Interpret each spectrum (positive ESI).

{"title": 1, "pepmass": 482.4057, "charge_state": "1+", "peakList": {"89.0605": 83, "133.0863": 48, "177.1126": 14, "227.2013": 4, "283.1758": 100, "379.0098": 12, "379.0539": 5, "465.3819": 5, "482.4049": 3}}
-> C25H56NO7+; most likely C25H52O7 as [M+NH4]+. No structure assigned. Likely class: Organooxygen compounds. Estimated probability 0.91. It comes off at 8.2 min.
Possible structures for C25H52O7 [M+NH4]+ (probability): CCCCCCCCCCCCCOCCOCCOCCOCCOCCOCCO 0.28 | CCCCCCCCCCCC(C)OCCOCCOCCOCCOCCOCCO (in silico) 0.06 | other 0.66
Fragment ions: 482.4049 = C25H56NO7+ precursor | 465.3819 = C25H53O7+ | 283.1758 = C12H27O7+

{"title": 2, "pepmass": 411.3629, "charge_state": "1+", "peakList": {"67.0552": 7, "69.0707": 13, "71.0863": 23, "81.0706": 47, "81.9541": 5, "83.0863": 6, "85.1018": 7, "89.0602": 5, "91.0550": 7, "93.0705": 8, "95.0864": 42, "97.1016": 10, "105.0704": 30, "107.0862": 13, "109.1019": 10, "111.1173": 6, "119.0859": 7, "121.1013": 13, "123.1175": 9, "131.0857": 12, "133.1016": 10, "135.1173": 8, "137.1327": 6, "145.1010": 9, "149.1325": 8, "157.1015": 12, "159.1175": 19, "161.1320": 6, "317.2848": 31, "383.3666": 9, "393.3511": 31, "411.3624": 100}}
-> Composition C29H47O+; not identified further. Estimated probability 1.00. It comes off at 8.2 min.
Fragment ions: 411.3624 = C29H47O+ precursor | 317.2848 = C22H37O+ | 159.1175 = C12H15+ | 157.1015 = C12H13+ | 149.1325 = C11H17+ | 145.1010 = C11H13+ | 137.1327 = C10H17+ | 135.1173 = C10H15+ | 131.0857 = C10H11+ | 123.1175 = C9H15+ | 119.0859 = C9H11+ | 111.1173 = C8H15+ | 109.1019 = C8H13+ | 107.0862 = C8H11+ | 105.0704 = C8H9+ | 97.1016 = C7H13+ | 95.0864 = C7H11+ | 93.0705 = C7H9+ | 91.0550 = C7H7+ | 85.1018 = C6H13+ | 83.0863 = C6H11+ | 81.0706 = C6H9+ | 71.0863 = C5H11+ | 69.0707 = C5H9+ | 67.0552 = C5H7+

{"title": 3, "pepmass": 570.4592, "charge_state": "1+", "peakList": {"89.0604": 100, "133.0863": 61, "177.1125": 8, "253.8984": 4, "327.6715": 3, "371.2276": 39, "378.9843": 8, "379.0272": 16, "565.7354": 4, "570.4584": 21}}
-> C29H64NO9+; most likely C29H60O9 as [M+NH4]+. No structure assigned. Likely class: Organooxygen compounds. Estimated probability 0.94. It comes off at 8.2 min.
Possible structures for C29H60O9 [M+NH4]+ (probability): CCCCCCCCCCCC(C)OCCOCCOCCOCCOCCOCCOCCOCCO 0.26 | CCCCCCCCCCCCCOCCOCCOCCOCCOCCOCCOCCOCCO 0.14 | CCCCCCCCCCC(CC)OCCOCCOCCOCCOCCOCCOCCOCCO (in silico) 0.04 | CCCCCCC(CCCCCC)OCCOCCOCCOCCOCCOCCOCCOCCO (in silico) 0.03 | other 0.53
Fragment ions: 570.4584 = C29H64NO9+ precursor | 177.1125 = C8H17O4+ | 89.0604 = C4H9O2+

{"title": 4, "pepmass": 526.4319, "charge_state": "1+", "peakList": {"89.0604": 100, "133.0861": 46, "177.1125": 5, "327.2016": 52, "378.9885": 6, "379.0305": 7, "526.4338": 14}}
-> C27H60NO8+; most likely C27H56O8 as [M+NH4]+. No structure assigned. Likely class: Organooxygen compounds. Estimated probability 0.97. It comes off at 8.2 min.
Possible structures for C27H56O8 [M+NH4]+ (probability): CCCCCCCCCCCCCOCCOCCOCCOCCOCCOCCOCCO 0.19 | CCCCCCCCCCCC(C)OCCOCCOCCOCCOCCOCCOCCO (in silico) 0.10 | other 0.71

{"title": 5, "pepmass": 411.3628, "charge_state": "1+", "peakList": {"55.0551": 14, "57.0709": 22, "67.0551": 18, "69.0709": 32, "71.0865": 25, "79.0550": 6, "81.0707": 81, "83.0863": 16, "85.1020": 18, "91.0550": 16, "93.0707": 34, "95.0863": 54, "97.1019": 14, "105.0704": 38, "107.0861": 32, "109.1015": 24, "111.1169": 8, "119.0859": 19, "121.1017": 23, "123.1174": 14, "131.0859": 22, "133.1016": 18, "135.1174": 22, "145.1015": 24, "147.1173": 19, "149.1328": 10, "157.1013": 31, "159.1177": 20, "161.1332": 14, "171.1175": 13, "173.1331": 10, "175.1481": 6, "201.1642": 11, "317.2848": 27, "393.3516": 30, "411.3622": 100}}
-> Composition C29H47O+; not identified further. Estimated probability 1.00. It comes off at 8.2 min.
Fragment ions: 411.3622 = C29H47O+ precursor | 317.2848 = C22H37O+ | 201.1642 = C15H21+ | 175.1481 = C13H19+ | 173.1331 = C13H17+ | 171.1175 = C13H15+ | 161.1332 = C12H17+ | 159.1177 = C12H15+ | 157.1013 = C12H13+ | 149.1328 = C11H17+ | 147.1173 = C11H15+ | 145.1015 = C11H13+ | 135.1174 = C10H15+ | 131.0859 = C10H11+ | 123.1174 = C9H15+ | 119.0859 = C9H11+ | 111.1169 = C8H15+ | 109.1015 = C8H13+ | 107.0861 = C8H11+ | 105.0704 = C8H9+ | 97.1019 = C7H13+ | 95.0863 = C7H11+ | 93.0707 = C7H9+ | 91.0550 = C7H7+ | 85.1020 = C6H13+ | 83.0863 = C6H11+ | 81.0707 = C6H9+ | 79.0550 = C6H7+ | 71.0865 = C5H11+ | 69.0709 = C5H9+ | 67.0551 = C5H7+ | 57.0709 = C4H9+ | 55.0551 = C4H7+

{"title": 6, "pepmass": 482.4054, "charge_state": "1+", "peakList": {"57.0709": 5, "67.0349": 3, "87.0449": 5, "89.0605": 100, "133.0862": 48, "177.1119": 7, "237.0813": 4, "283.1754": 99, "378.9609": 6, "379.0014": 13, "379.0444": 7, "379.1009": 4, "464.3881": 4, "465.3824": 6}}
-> C25H56NO7+; most likely C25H52O7 as [M+NH4]+. No structure assigned. Likely class: Organooxygen compounds. Estimated probability 0.90. It comes off at 8.2 min.
Possible structures for C25H52O7 [M+NH4]+ (probability): CCCCCCCCCCCCCOCCOCCOCCOCCOCCOCCO 0.28 | CCCCCCCCCCCC(C)OCCOCCOCCOCCOCCOCCO (in silico) 0.06 | other 0.66
Fragment ions: 283.1754 = C12H27O7+ | 87.0449 = C4H7O2+ | 57.0709 = C4H9+

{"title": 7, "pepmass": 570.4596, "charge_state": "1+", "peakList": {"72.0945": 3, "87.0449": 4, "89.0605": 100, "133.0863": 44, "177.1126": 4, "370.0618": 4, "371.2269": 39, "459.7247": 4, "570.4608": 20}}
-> C29H64NO9+; most likely C29H60O9 as [M+NH4]+. No structure assigned. Likely class: Organooxygen compounds. Estimated probability 0.95. It comes off at 8.2 min.
Possible structures for C29H60O9 [M+NH4]+ (probability): CCCCCCCCCCCC(C)OCCOCCOCCOCCOCCOCCOCCOCCO 0.26 | CCCCCCCCCCCCCOCCOCCOCCOCCOCCOCCOCCOCCO 0.14 | CCCCCCCCCCC(CC)OCCOCCOCCOCCOCCOCCOCCOCCO (in silico) 0.04 | CCCCCCC(CCCCCC)OCCOCCOCCOCCOCCOCCOCCOCCO (in silico) 0.03 | other 0.53
Fragment ions: 570.4608 = C29H64NO9+ precursor | 177.1126 = C8H17O4+ | 89.0605 = C4H9O2+ | 87.0449 = C4H7O2+

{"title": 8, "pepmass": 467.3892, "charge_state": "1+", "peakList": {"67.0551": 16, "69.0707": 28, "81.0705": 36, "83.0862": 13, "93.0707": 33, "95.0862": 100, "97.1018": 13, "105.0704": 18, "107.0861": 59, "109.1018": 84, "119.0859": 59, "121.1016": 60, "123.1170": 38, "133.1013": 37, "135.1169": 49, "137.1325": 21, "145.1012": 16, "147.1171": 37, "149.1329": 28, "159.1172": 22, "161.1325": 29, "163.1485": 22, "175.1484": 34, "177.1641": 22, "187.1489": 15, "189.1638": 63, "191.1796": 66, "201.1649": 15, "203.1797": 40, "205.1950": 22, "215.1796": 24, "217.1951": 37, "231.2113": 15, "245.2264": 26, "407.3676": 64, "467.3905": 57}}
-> Composition C32H51O2+; not identified further. Likely class: Prenol lipids. Estimated probability 1.00. It comes off at 8.2 min.
Fragment ions: 467.3905 = C32H51O2+ precursor | 407.3676 = C30H47+ | 231.2113 = C17H27+ | 217.1951 = C16H25+ | 215.1796 = C16H23+ | 203.1797 = C15H23+ | 201.1649 = C15H21+ | 191.1796 = C14H23+ | 189.1638 = C14H21+ | 187.1489 = C14H19+ | 177.1641 = C13H21+ | 175.1484 = C13H19+ | 163.1485 = C12H19+ | 161.1325 = C12H17+ | 159.1172 = C12H15+ | 149.1329 = C11H17+ | 147.1171 = C11H15+ | 145.1012 = C11H13+ | 137.1325 = C10H17+ | 135.1169 = C10H15+ | 123.1170 = C9H15+ | 119.0859 = C9H11+ | 109.1018 = C8H13+ | 107.0861 = C8H11+ | 105.0704 = C8H9+ | 97.1018 = C7H13+ | 95.0862 = C7H11+ | 93.0707 = C7H9+ | 83.0862 = C6H11+ | 81.0705 = C6H9+ | 69.0707 = C5H9+ | 67.0551 = C5H7+

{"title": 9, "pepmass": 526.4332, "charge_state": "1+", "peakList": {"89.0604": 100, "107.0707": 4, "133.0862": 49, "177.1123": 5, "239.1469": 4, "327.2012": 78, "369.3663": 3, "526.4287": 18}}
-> C27H60NO8+; most likely C27H56O8 as [M+NH4]+. No structure assigned. Likely class: Organooxygen compounds. Estimated probability 0.98. It comes off at 8.3 min.
Possible structures for C27H56O8 [M+NH4]+ (probability): CCCCCCCCCCCCCOCCOCCOCCOCCOCCOCCOCCO 0.19 | CCCCCCCCCCCC(C)OCCOCCOCCOCCOCCOCCOCCO (in silico) 0.10 | other 0.71

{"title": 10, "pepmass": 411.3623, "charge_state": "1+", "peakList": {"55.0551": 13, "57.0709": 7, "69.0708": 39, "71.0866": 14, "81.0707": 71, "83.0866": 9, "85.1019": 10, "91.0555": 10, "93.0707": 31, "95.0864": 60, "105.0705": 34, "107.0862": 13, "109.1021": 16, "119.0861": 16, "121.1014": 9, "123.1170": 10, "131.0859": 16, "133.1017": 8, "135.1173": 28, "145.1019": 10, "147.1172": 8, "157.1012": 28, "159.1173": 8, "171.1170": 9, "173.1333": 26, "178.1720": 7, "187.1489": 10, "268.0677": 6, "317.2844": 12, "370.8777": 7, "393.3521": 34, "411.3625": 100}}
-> Composition C29H47O+; not identified further. Likely class: Steroids and steroid derivatives. Estimated probability 1.00. It comes off at 8.3 min.
Fragment ions: 411.3625 = C29H47O+ precursor | 393.3521 = C29H45+ | 317.2844 = C22H37O+ | 187.1489 = C14H19+ | 173.1333 = C13H17+ | 171.1170 = C13H15+ | 159.1173 = C12H15+ | 157.1012 = C12H13+ | 147.1172 = C11H15+ | 145.1019 = C11H13+ | 135.1173 = C10H15+ | 131.0859 = C10H11+ | 123.1170 = C9H15+ | 119.0861 = C9H11+ | 109.1021 = C8H13+ | 107.0862 = C8H11+ | 105.0705 = C8H9+ | 95.0864 = C7H11+ | 93.0707 = C7H9+ | 91.0555 = C7H7+ | 85.1019 = C6H13+ | 83.0866 = C6H11+ | 81.0707 = C6H9+ | 71.0866 = C5H11+ | 69.0708 = C5H9+ | 57.0709 = C4H9+ | 55.0551 = C4H7+

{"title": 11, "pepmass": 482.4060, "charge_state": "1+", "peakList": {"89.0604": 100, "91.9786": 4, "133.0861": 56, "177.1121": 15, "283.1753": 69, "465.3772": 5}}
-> C25H56NO7+; most likely C25H52O7 as [M+NH4]+. No structure assigned. Likely class: Organooxygen compounds. Estimated probability 0.93. It comes off at 8.3 min.
Possible structures for C25H52O7 [M+NH4]+ (probability): CCCCCCCCCCCCCOCCOCCOCCOCCOCCOCCO 0.28 | CCCCCCCCCCCC(C)OCCOCCOCCOCCOCCOCCO (in silico) 0.06 | other 0.66

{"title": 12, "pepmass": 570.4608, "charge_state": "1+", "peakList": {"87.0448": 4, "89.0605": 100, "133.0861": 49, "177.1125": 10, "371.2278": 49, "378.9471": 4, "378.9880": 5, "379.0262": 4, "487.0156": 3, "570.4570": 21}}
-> C29H64NO9+; most likely C29H60O9 as [M+NH4]+. No structure assigned. Likely class: Organooxygen compounds. Estimated probability 0.94. It comes off at 8.3 min.
Possible structures for C29H60O9 [M+NH4]+ (probability): CCCCCCCCCCCC(C)OCCOCCOCCOCCOCCOCCOCCOCCO 0.26 | CCCCCCCCCCCCCOCCOCCOCCOCCOCCOCCOCCOCCO 0.14 | CCCCCCCCCCC(CC)OCCOCCOCCOCCOCCOCCOCCOCCO (in silico) 0.04 | CCCCCCC(CCCCCC)OCCOCCOCCOCCOCCOCCOCCOCCO (in silico) 0.03 | other 0.53
Fragment ions: 570.4570 = C29H64NO9+ precursor | 177.1125 = C8H17O4+ | 89.0605 = C4H9O2+ | 87.0448 = C4H7O2+

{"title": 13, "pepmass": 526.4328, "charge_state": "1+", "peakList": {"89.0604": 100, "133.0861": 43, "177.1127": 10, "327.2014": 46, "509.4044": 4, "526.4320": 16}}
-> C27H60NO8+; most likely C27H56O8 as [M+NH4]+. No structure assigned. Likely class: Organooxygen compounds. Estimated probability 0.98. It comes off at 8.3 min.
Possible structures for C27H56O8 [M+NH4]+ (probability): CCCCCCCCCCCCCOCCOCCOCCOCCOCCOCCOCCO 0.19 | CCCCCCCCCCCC(C)OCCOCCOCCOCCOCCOCCOCCO (in silico) 0.10 | other 0.71

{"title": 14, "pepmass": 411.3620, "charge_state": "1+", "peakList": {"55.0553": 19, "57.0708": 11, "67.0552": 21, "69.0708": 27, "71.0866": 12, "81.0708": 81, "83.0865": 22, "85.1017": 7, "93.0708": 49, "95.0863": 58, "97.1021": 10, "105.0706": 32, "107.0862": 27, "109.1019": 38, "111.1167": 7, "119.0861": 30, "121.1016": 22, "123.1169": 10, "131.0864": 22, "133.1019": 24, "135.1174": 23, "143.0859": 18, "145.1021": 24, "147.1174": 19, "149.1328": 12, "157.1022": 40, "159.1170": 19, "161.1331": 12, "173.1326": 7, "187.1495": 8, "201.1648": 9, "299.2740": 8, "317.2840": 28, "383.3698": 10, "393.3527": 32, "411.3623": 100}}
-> Composition C29H47O+; not identified further. Estimated probability 1.00. It comes off at 8.3 min.
Fragment ions: 411.3623 = C29H47O+ precursor | 393.3527 = C29H45+ | 383.3698 = C28H47+ | 299.2740 = C22H35+ | 201.1648 = C15H21+ | 187.1495 = C14H19+ | 173.1326 = C13H17+ | 161.1331 = C12H17+ | 159.1170 = C12H15+ | 157.1022 = C12H13+ | 149.1328 = C11H17+ | 147.1174 = C11H15+ | 145.1021 = C11H13+ | 143.0859 = C11H11+ | 135.1174 = C10H15+ | 131.0864 = C10H11+ | 123.1169 = C9H15+ | 119.0861 = C9H11+ | 111.1167 = C8H15+ | 109.1019 = C8H13+ | 107.0862 = C8H11+ | 105.0706 = C8H9+ | 97.1021 = C7H13+ | 95.0863 = C7H11+ | 93.0708 = C7H9+ | 85.1017 = C6H13+ | 83.0865 = C6H11+ | 81.0708 = C6H9+ | 71.0866 = C5H11+ | 69.0708 = C5H9+ | 67.0552 = C5H7+ | 57.0708 = C4H9+ | 55.0553 = C4H7+

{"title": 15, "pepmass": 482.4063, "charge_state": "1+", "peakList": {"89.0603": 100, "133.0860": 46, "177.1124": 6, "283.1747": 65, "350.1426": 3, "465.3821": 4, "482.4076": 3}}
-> C25H56NO7+; most likely C25H52O7 as [M+NH4]+. No structure assigned. Likely class: Organooxygen compounds. Estimated probability 0.92. It comes off at 8.3 min.
Possible structures for C25H52O7 [M+NH4]+ (probability): CCCCCCCCCCCCCOCCOCCOCCOCCOCCOCCO 0.28 | CCCCCCCCCCCC(C)OCCOCCOCCOCCOCCOCCO (in silico) 0.06 | other 0.66
Fragment ions: 482.4076 = C25H56NO7+ precursor | 465.3821 = C25H53O7+

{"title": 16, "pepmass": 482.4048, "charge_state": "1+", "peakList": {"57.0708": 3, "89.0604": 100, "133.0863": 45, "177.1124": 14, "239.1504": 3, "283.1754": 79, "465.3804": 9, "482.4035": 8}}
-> C25H56NO7+; most likely C25H52O7 as [M+NH4]+. No structure assigned. Likely class: Organooxygen compounds. Estimated probability 0.92. It comes off at 8.3 min.
Possible structures for C25H52O7 [M+NH4]+ (probability): CCCCCCCCCCCCCOCCOCCOCCOCCOCCOCCO 0.28 | CCCCCCCCCCCC(C)OCCOCCOCCOCCOCCOCCO (in silico) 0.06 | other 0.66
Fragment ions: 482.4035 = C25H56NO7+ precursor | 465.3804 = C25H53O7+

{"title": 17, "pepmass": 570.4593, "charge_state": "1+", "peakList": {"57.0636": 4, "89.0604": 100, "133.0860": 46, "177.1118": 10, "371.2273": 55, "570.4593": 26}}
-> C29H64NO9+; most likely C29H60O9 as [M+NH4]+. No structure assigned. Likely class: Organooxygen compounds. Estimated probability 0.95. It comes off at 8.4 min.
Possible structures for C29H60O9 [M+NH4]+ (probability): CCCCCCCCCCCC(C)OCCOCCOCCOCCOCCOCCOCCOCCO 0.26 | CCCCCCCCCCCCCOCCOCCOCCOCCOCCOCCOCCOCCO 0.14 | CCCCCCCCCCC(CC)OCCOCCOCCOCCOCCOCCOCCOCCO (in silico) 0.04 | CCCCCCC(CCCCCC)OCCOCCOCCOCCOCCOCCOCCOCCO (in silico) 0.03 | other 0.53
Fragment ions: 570.4593 = C29H64NO9+ precursor | 89.0604 = C4H9O2+

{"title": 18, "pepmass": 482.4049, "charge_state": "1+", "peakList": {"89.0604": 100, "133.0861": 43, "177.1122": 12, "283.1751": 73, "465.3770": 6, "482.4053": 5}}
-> C25H56NO7+; most likely C25H52O7 as [M+NH4]+. No structure assigned. Likely class: Organooxygen compounds. Estimated probability 0.92. It comes off at 8.4 min.
Possible structures for C25H52O7 [M+NH4]+ (probability): CCCCCCCCCCCCCOCCOCCOCCOCCOCCOCCO 0.28 | CCCCCCCCCCCC(C)OCCOCCOCCOCCOCCOCCO (in silico) 0.06 | other 0.66

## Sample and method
Organism or sample type: Ficus racemosa
Acquired on: Q Exactive
Material: leaves
Extract: ethyl acetate (100%)
Method: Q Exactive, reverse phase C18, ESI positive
Project: sdiv ecometabolomics toydataset
